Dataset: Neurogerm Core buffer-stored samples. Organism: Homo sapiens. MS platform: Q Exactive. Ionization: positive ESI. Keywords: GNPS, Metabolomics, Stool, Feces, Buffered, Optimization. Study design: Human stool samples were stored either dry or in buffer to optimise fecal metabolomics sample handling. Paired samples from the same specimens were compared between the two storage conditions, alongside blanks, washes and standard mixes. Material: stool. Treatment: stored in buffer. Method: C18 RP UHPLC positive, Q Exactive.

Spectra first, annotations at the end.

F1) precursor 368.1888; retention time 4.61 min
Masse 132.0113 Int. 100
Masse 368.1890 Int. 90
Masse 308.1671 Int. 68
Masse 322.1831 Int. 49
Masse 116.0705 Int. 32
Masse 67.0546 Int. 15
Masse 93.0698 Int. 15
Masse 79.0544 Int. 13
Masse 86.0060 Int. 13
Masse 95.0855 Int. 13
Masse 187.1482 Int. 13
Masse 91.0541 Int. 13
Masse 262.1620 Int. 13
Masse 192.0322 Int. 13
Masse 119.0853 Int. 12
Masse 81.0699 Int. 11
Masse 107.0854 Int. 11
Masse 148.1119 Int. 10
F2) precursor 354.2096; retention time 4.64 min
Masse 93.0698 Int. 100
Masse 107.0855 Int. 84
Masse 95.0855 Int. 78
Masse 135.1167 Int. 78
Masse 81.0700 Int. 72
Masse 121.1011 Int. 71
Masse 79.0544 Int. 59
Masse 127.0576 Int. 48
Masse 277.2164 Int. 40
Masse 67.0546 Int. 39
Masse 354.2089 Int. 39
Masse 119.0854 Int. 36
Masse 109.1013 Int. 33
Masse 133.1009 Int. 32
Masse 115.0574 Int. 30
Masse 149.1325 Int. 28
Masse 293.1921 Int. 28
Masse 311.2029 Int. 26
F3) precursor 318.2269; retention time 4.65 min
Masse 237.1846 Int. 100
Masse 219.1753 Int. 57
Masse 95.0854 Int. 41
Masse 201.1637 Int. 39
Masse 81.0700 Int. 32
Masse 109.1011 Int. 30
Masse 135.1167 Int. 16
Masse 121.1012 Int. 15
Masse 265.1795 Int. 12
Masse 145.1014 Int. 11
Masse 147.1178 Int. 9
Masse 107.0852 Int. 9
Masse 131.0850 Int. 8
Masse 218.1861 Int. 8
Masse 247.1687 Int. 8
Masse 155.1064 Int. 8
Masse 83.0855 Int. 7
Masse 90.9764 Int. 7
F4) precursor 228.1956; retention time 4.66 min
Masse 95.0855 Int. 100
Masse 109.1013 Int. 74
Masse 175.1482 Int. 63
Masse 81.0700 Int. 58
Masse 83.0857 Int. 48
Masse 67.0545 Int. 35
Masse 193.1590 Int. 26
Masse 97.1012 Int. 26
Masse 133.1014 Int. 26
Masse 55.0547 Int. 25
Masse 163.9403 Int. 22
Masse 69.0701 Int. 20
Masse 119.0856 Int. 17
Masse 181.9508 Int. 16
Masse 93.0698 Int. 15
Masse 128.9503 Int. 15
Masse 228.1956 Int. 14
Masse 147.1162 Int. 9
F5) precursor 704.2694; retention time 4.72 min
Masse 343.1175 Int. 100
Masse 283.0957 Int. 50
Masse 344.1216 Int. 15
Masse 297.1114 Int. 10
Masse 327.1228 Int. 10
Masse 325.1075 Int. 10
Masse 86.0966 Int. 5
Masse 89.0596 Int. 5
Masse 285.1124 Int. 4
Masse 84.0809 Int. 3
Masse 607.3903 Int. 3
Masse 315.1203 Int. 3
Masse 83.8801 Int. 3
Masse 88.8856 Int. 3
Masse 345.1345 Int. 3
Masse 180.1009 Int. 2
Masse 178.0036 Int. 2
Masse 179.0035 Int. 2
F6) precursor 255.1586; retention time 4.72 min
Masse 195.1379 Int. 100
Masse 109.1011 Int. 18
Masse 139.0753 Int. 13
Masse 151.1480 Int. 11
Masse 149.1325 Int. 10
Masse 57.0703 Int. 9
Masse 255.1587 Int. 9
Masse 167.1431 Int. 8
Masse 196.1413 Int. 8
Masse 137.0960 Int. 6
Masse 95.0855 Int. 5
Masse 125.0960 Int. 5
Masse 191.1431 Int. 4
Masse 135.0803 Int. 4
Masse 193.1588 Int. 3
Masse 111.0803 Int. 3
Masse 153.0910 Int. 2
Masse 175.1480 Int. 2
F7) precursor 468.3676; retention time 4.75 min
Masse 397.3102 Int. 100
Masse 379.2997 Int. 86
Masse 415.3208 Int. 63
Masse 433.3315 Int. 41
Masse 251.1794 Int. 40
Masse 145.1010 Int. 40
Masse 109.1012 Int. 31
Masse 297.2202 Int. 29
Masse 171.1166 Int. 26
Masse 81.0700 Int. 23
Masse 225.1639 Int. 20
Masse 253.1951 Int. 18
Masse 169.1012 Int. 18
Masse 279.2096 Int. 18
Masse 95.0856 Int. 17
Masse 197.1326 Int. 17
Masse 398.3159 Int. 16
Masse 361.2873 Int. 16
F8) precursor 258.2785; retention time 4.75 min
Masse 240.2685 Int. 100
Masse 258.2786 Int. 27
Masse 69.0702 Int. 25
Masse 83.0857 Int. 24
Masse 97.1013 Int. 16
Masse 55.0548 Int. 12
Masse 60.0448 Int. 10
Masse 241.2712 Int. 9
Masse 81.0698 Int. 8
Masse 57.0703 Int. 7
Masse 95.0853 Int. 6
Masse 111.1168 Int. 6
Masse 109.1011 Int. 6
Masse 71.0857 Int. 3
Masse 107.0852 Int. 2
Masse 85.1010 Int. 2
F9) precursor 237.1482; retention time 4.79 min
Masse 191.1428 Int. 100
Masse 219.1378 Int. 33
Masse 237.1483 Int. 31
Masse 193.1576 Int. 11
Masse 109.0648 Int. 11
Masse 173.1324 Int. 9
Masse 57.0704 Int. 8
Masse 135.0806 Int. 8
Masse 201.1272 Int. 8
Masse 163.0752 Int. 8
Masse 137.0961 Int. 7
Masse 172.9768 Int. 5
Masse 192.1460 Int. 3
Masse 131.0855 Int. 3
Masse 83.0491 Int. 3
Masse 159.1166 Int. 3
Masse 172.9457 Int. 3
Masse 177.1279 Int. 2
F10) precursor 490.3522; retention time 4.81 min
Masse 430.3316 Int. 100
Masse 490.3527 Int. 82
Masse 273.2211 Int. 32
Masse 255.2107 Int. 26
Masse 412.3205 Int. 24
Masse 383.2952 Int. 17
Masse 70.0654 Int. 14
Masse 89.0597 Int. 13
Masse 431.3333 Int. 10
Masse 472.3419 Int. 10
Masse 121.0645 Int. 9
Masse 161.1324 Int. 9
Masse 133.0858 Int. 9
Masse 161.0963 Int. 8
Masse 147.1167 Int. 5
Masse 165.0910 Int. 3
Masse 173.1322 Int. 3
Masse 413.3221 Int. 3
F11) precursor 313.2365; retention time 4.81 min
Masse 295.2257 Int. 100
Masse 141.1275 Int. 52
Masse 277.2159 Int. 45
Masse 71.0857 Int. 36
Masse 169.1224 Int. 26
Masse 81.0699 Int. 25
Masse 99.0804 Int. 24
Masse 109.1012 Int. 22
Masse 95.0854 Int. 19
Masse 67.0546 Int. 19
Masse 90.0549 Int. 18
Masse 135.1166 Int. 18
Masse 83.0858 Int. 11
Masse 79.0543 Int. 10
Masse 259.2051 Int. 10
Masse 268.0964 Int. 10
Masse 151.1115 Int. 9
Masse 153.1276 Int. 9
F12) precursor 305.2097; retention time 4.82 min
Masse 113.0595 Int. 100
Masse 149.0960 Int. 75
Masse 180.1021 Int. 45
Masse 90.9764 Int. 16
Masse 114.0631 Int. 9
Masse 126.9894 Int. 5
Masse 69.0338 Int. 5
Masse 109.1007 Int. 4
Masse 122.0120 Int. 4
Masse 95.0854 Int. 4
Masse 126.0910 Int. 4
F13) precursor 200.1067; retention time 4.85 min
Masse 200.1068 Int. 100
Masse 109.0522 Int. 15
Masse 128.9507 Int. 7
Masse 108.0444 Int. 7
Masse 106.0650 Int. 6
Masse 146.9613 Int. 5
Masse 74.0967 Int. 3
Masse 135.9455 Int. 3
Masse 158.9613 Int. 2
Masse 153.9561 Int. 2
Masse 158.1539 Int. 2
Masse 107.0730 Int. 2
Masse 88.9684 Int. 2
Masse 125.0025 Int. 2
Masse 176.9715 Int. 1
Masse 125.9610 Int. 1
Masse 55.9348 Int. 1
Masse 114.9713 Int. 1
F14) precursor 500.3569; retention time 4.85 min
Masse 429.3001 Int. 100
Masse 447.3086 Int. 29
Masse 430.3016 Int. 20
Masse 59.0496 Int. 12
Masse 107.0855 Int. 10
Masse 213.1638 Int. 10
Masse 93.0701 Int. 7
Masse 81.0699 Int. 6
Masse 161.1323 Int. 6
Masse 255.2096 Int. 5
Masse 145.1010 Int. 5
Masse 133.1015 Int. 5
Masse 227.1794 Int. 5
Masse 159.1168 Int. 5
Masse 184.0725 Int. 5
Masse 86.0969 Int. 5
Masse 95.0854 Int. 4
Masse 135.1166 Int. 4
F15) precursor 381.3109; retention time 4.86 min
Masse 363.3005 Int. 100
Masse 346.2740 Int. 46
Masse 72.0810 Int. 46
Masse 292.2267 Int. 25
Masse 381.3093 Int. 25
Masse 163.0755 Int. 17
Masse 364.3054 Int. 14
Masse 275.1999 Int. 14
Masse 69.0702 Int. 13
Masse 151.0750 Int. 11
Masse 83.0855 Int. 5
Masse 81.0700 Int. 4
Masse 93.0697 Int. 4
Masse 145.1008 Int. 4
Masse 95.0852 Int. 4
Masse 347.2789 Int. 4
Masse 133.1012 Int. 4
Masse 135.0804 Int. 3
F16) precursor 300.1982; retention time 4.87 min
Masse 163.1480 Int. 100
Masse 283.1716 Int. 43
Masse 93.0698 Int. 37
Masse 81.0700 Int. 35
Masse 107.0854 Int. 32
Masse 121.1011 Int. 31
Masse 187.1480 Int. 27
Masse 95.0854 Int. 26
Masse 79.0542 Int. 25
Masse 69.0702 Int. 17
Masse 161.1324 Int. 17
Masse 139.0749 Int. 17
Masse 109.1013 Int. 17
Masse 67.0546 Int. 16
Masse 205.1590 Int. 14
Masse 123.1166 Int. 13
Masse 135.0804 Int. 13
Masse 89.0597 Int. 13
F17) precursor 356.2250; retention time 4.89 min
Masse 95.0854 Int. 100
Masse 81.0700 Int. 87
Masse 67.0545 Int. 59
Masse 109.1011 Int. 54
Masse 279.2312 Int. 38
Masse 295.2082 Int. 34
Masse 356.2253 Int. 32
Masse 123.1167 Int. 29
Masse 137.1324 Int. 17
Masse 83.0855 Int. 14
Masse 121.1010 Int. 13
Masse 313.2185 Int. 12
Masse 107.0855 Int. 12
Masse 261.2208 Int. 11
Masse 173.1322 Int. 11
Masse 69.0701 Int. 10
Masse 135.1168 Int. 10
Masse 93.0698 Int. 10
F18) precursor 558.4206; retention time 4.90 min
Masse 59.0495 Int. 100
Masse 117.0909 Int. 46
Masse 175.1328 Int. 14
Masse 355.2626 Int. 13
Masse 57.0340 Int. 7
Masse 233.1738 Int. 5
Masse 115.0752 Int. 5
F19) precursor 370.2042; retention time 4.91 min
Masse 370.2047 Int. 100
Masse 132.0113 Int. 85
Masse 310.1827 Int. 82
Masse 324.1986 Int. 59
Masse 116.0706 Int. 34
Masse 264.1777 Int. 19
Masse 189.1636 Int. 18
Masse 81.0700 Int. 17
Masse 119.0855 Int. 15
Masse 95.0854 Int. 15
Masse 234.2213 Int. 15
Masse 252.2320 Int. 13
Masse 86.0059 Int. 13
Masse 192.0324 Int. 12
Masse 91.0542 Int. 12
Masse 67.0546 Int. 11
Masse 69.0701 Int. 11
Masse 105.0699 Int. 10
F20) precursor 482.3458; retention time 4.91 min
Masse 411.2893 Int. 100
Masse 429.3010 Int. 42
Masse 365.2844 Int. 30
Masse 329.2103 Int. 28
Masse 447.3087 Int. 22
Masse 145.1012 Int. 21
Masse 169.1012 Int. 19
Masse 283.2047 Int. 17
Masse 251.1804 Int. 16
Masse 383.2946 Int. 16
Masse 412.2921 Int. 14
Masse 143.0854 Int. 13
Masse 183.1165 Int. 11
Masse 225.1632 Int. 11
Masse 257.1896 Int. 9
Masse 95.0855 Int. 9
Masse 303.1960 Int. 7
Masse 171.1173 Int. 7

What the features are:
F1 (368.1888): Likely formula C19H29NO4S ([M+H]+, ion C19H30NO4S+).
Peak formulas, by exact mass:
m/z 67.0546 C5H7+
m/z 79.0544 C6H7+
m/z 81.0699 C6H9+
m/z 86.0060 C3H4NS+
m/z 91.0541 C7H7+
m/z 93.0698 C7H9+
m/z 95.0855 C7H11+
m/z 107.0854 C8H11+
m/z 116.0705 C5H10NO2+
m/z 119.0853 C9H11+
m/z 132.0113 C4H6NO2S+
m/z 148.1119 C10H14N+
m/z 187.1482 C14H19+
m/z 192.0322 C6H10NO4S+
m/z 262.1620 C16H24NS+
m/z 308.1671 C17H26NO2S+ (loss of C2H4O2)
m/z 322.1831 C18H28NO2S+ (loss of CH2O2)
m/z 368.1890 C19H30NO4S+ (precursor)
F2 (354.2096): Best ion formula, uncertain: C19H32NO3S+.
Peak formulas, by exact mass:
m/z 67.0546 C5H7+
m/z 79.0544 C6H7+
m/z 81.0700 C6H9+
m/z 93.0698 C7H9+
m/z 95.0855 C7H11+
m/z 107.0855 C8H11+
m/z 109.1013 C8H13+
m/z 115.0574 C6H11S+
m/z 119.0854 C9H11+
m/z 121.1011 C9H13+
m/z 127.0576 C7H11S+
m/z 133.1009 C10H13+
m/z 135.1167 C10H15+
m/z 149.1325 C11H17+
m/z 277.2164 C18H29O2+ (loss of CH3NOS)
m/z 293.1921 C18H29OS+ (loss of CH3NO2)
m/z 311.2029 C18H31O2S+ (loss of HNCO)
m/z 354.2089 C19H32NO3S+ (precursor)
F3 (318.2269): Likely formula C16H28O5 ([M+NH4]+, ion C16H32NO5+).
Peak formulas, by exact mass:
m/z 81.0700 C6H9+
m/z 83.0855 C6H11+
m/z 95.0854 C7H11+
m/z 107.0852 C8H11+
m/z 109.1011 C8H13+
m/z 121.1012 C9H13+
m/z 131.0850 C10H11+
m/z 135.1167 C10H15+
m/z 145.1014 C11H13+
m/z 155.1064 C9H15O2+
m/z 201.1637 C15H21+
m/z 219.1753 C15H23O+ (loss of CH9NO4)
m/z 237.1846 C15H25O2+ (loss of CH7NO3)
m/z 247.1687 C16H23O2+ (loss of H9NO3)
m/z 265.1795 C16H25O3+ (loss of 2 H2O + NH3)
F4 (228.1956): Ion formula C13H26NO2+; adduct and structure open.
Peak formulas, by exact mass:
m/z 55.0547 C4H7+
m/z 67.0545 C5H7+
m/z 69.0701 C5H9+
m/z 81.0700 C6H9+
m/z 83.0857 C6H11+
m/z 93.0698 C7H9+
m/z 95.0855 C7H11+
m/z 97.1012 C7H13+
m/z 109.1013 C8H13+
m/z 119.0856 C9H11+
m/z 133.1014 C10H13+ (loss of C3H13NO2)
m/z 147.1162 C11H15+ (loss of C2H11NO2)
m/z 175.1482 C13H19+ (loss of 2 H2O + NH3)
m/z 193.1590 C13H21O+ (loss of H2O + NH3)
m/z 228.1956 C13H26NO2+ (precursor)
F5 (704.2694): No annotation.
F6 (255.1586): Ion formula C14H23O4+; adduct and structure open.
Peak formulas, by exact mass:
m/z 57.0703 C4H9+
m/z 95.0855 C7H11+
m/z 109.1011 C8H13+
m/z 125.0960 C8H13O+
m/z 137.0960 C9H13O+
m/z 139.0753 C8H11O2+
m/z 149.1325 C11H17+
m/z 151.1480 C11H19+
m/z 167.1431 C11H19O+ (loss of C3H4O3)
m/z 195.1379 C12H19O2+ (loss of C2H4O2)
m/z 255.1587 C14H23O4+ (precursor)
F7 (468.3676): Likely formula C27H46O5 ([M+NH4]+, ion C27H50NO5+).
Peak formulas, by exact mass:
m/z 81.0700 C6H9+
m/z 95.0856 C7H11+
m/z 109.1012 C8H13+
m/z 145.1010 C11H13+
m/z 169.1012 C13H13+
m/z 171.1166 C13H15+
m/z 197.1326 C15H17+
m/z 225.1639 C17H21+
m/z 251.1794 C19H23+
m/z 253.1951 C19H25+
m/z 379.2997 C27H39O+ (loss of H11NO4)
m/z 397.3102 C27H41O2+ (loss of H9NO3)
m/z 415.3208 C27H43O3+ (loss of 2 H2O + NH3)
m/z 433.3315 C27H45O4+ (loss of H2O + NH3)
F8 (258.2785): Likely formula C16H35NO ([M+H]+, ion C16H36NO+).
Peak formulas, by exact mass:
m/z 55.0548 C4H7+
m/z 57.0703 C4H9+
m/z 60.0448 C2H6NO+
m/z 69.0702 C5H9+
m/z 81.0698 C6H9+
m/z 83.0857 C6H11+
m/z 95.0853 C7H11+
m/z 97.1013 C7H13+
m/z 109.1011 C8H13+
m/z 111.1168 C8H15+
m/z 240.2685 C16H34N+ (loss of H2O)
m/z 258.2786 C16H36NO+ (precursor)
Structure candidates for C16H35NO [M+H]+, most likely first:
1-aminohexadecan-2-ol, CCCCCCCCCCCCCCC(O)CN: 0.22
CCCCCCCCCCCCC(O)CCCN (in silico): 0.03
not listed: 0.75
F9 (237.1482): Likely formula C14H20O3 ([M+H]+, ion C14H21O3+).
Peak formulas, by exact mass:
m/z 57.0704 C4H9+
m/z 109.0648 C7H9O+
m/z 135.0806 C9H11O+
m/z 137.0961 C9H13O+
m/z 163.0752 C10H11O2+ (loss of C4H10O)
m/z 173.1324 C13H17+ (loss of CH2O2 + H2O)
m/z 191.1428 C13H19O+ (loss of CH2O2)
m/z 201.1272 C14H17O+ (loss of 2 H2O)
m/z 219.1378 C14H19O2+ (loss of H2O)
m/z 237.1483 C14H21O3+ (precursor)
F10 (490.3522): Ion formula C29H48NO5+; adduct and structure open.
Peak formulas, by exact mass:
m/z 70.0654 C4H8N+
m/z 121.0645 C8H9O+
m/z 147.1167 C11H15+
m/z 161.0963 C11H13O+
m/z 161.1324 C12H17+
m/z 255.2107 C19H27+
m/z 273.2211 C19H29O+
m/z 383.2952 C26H39O2+
m/z 412.3205 C27H42NO2+ (loss of C2H6O3)
m/z 430.3316 C27H44NO3+ (loss of C2H4O2)
m/z 472.3419 C29H46NO4+ (loss of H2O)
m/z 490.3527 C29H48NO5+ (precursor)
F11 (313.2365): Ion formula C18H33O4+; adduct and structure open.
Peak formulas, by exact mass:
m/z 67.0546 C5H7+
m/z 71.0857 C5H11+
m/z 79.0543 C6H7+
m/z 81.0699 C6H9+
m/z 83.0858 C6H11+
m/z 95.0854 C7H11+
m/z 99.0804 C6H11O+
m/z 109.1012 C8H13+
m/z 135.1166 C10H15+
m/z 141.1275 C9H17O+
m/z 151.1115 C10H15O+
m/z 153.1276 C10H17O+
m/z 169.1224 C10H17O2+
m/z 259.2051 C18H27O+ (loss of 3 H2O)
m/z 277.2159 C18H29O2+ (loss of 2 H2O)
m/z 295.2257 C18H31O3+ (loss of H2O)
F12 (305.2097): No annotation.
F13 (200.1067): Likely formula C13H13NO ([M+H]+, ion C13H14NO+).
Peak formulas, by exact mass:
m/z 106.0650 C7H8N+ (loss of C6H6O)
m/z 107.0730 C7H9N+•
m/z 108.0444 C6H6NO+ (loss of C7H8)
m/z 109.0522 C6H7NO+•
m/z 200.1068 C13H14NO+ (precursor)
Structure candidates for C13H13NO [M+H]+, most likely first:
p-(p-Toluidino)phenol, Cc1ccc(Nc2ccc(O)cc2)cc1: 0.16
4-(2-methylanilino)phenol, Cc1ccccc1Nc1ccc(O)cc1: 0.03
not listed: 0.81
F14 (500.3569): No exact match. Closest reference: trihydroxycholestanoic acid, CC(CCCC(C)C1CCC2C3C(O)CC4CC(O)CCC4(C)C3CC(O)C12C)C(=O)O ([M+NH4]+ 468.3684), shifted by +31.9898 (+O2). That gives C27H46O7 ([M+NH4]+). Treat the relationship as a lead only.
Peak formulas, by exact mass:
m/z 81.0699 C6H9+
m/z 93.0701 C7H9+
m/z 95.0854 C7H11+
m/z 107.0855 C8H11+
m/z 133.1015 C10H13+
m/z 135.1166 C10H15+
m/z 145.1010 C11H13+
m/z 159.1168 C12H15+
m/z 161.1323 C12H17+
m/z 213.1638 C16H21+
m/z 227.1794 C17H23+
m/z 255.2096 C19H27+
m/z 429.3001 C27H41O4+ (loss of H9NO3)
m/z 447.3086 C27H43O5+ (loss of 2 H2O + NH3)
F15 (381.3109): Likely formula C22H40N2O3 ([M+H]+, ion C22H41N2O3+).
Peak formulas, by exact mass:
m/z 69.0702 C5H9+
m/z 72.0810 C4H10N+
m/z 81.0700 C6H9+
m/z 83.0855 C6H11+
m/z 93.0697 C7H9+
m/z 151.0750 C9H11O2+
m/z 163.0755 C10H11O2+
m/z 292.2267 C18H30NO2+ (loss of C4H11NO)
m/z 346.2740 C22H36NO2+ (loss of H2O + NH3)
m/z 363.3005 C22H39N2O2+ (loss of H2O)
m/z 381.3093 C22H41N2O3+ (precursor)
F16 (300.1982): Ion formula C16H30NO2S+; adduct and structure open.
Peak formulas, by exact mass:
m/z 67.0546 C5H7+
m/z 69.0702 C5H9+
m/z 79.0542 C6H7+
m/z 81.0700 C6H9+
m/z 93.0698 C7H9+
m/z 95.0854 C7H11+
m/z 107.0854 C8H11+
m/z 109.1013 C8H13+
m/z 121.1011 C9H13+
m/z 123.1166 C9H15+
m/z 135.0804 C9H11O+
m/z 139.0749 C8H11O2+
m/z 161.1324 C12H17+
m/z 163.1480 C12H19+
m/z 187.1480 C14H19+
m/z 205.1590 C14H21O+ (loss of C2H9NOS)
m/z 283.1716 C16H27O2S+ (loss of NH3)
F17 (356.2250): Ion formula C19H34NO3S+; adduct and structure open.
Peak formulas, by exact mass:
m/z 67.0545 C5H7+
m/z 69.0701 C5H9+
m/z 81.0700 C6H9+
m/z 83.0855 C6H11+
m/z 93.0698 C7H9+
m/z 95.0854 C7H11+
m/z 107.0855 C8H11+
m/z 109.1011 C8H13+
m/z 121.1010 C9H13+
m/z 123.1167 C9H15+
m/z 135.1168 C10H15+
m/z 137.1324 C10H17+
m/z 173.1322 C13H17+
m/z 261.2208 C18H29O+ (loss of CH5NO2S)
m/z 279.2312 C18H31O2+ (loss of CH3NOS)
m/z 295.2082 C18H31OS+ (loss of CH3NO2)
m/z 313.2185 C18H33O2S+ (loss of HNCO)
m/z 356.2253 C19H34NO3S+ (precursor)
F18 (558.4206): Best structure, with high confidence: PPG (9), CC(O)COC(C)COC(C)COC(C)COC(C)COC(C)COC(C)COC(C)COC(C)CO (C27H56O10, [M+NH4]+).
Peak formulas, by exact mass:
m/z 57.0340 C3H5O+
m/z 59.0495 C3H7O+
m/z 115.0752 C6H11O2+
m/z 117.0909 C6H13O2+
m/z 175.1328 C9H19O3+
m/z 233.1738 C12H25O4+
Structure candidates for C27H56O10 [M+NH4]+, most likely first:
PPG (9), CC(O)COC(C)COC(C)COC(C)COC(C)COC(C)COC(C)COC(C)COC(C)CO: 0.97
not listed: 0.03
F19 (370.2042): Likely formula C19H31NO4S ([M+H]+, ion C19H32NO4S+). Class: Carboxylic acids and derivatives.
Peak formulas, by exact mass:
m/z 67.0546 C5H7+
m/z 69.0701 C5H9+
m/z 81.0700 C6H9+
m/z 86.0059 C3H4NS+
m/z 91.0542 C7H7+
m/z 95.0854 C7H11+
m/z 105.0699 C8H9+
m/z 116.0706 C5H10NO2+
m/z 119.0855 C9H11+
m/z 132.0113 C4H6NO2S+
m/z 189.1636 C14H21+
m/z 192.0324 C6H10NO4S+
m/z 234.2213 C16H28N+
m/z 252.2320 C16H30NO+
m/z 264.1777 C16H26NS+
m/z 310.1827 C17H28NO2S+ (loss of C2H4O2)
m/z 324.1986 C18H30NO2S+ (loss of CH2O2)
m/z 370.2047 C19H32NO4S+ (precursor)
F20 (482.3458): Likely formula C27H44O6 ([M+NH4]+, ion C27H48NO6+). Class: Steroids and steroid derivatives.
Peak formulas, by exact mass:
m/z 95.0855 C7H11+
m/z 143.0854 C11H11+
m/z 145.1012 C11H13+
m/z 169.1012 C13H13+
m/z 171.1173 C13H15+
m/z 183.1165 C14H15+
m/z 225.1632 C17H21+
m/z 251.1804 C19H23+
m/z 257.1896 C18H25O+
m/z 365.2844 C26H37O+
m/z 383.2946 C26H39O2+ (loss of CH9NO4)
m/z 411.2893 C27H39O3+ (loss of H9NO3)
m/z 429.3010 C27H41O4+ (loss of 2 H2O + NH3)
m/z 447.3087 C27H43O5+ (loss of H2O + NH3)
Structure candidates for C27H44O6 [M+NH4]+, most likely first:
Ecdysone, CC(C(O)CCC(C)(C)O)C1CCC2(O)C3=CC(=O)C4CC(O)C(O)CC4(C)C3CCC12C: 0.15
Ponasterone A, CC(C)CCC(O)C(C)(O)C1CCC2(O)C3=CC(=O)C4CC(O)C(O)CC4(C)C3CCC12C: 0.08
CC(=CCCC(C)C1CCC2C3C(O)CC4CC(O)CC(O)C4(C)C3CC(O)C12C)C(=O)O: 0.03
not listed: 0.74
